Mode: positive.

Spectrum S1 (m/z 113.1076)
m/z 54.035 / 18 C3H4N+ (C3H9N lost) | 55.055 / 2 | 56.050 / 4 | 58.066 / 5 C3H8N+ (C3H5N lost) | 60.045 / 6 | 68.050 / 3 | 69.034 / 4 | 70.066 / 27 C4H8N+ (C2H5N lost) | 71.061 / 3 | 71.069 / 2 | 72.045 / 3 | 72.081 / 7 C4H10N+ (C2H3N lost) | 83.061 / 100 C4H7N2+ (C2H6 lost) | 85.077 / 2 | 86.061 / 4 | 95.061 / 5 | 96.081 / 30 C6H10N+ (NH3 lost) | 113.107 / 23 C6H13N2+ precursor
Interpretation: Ion C6H13N2+, likely [M+H]+ of C6H12N2; structure open. Confidence 0.86. tR 11.8 min.

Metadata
Mass spectrometer: Q Exactive
Method: polar C18, positive mode, Q Exactive
Run type: pooled QC
Dataset: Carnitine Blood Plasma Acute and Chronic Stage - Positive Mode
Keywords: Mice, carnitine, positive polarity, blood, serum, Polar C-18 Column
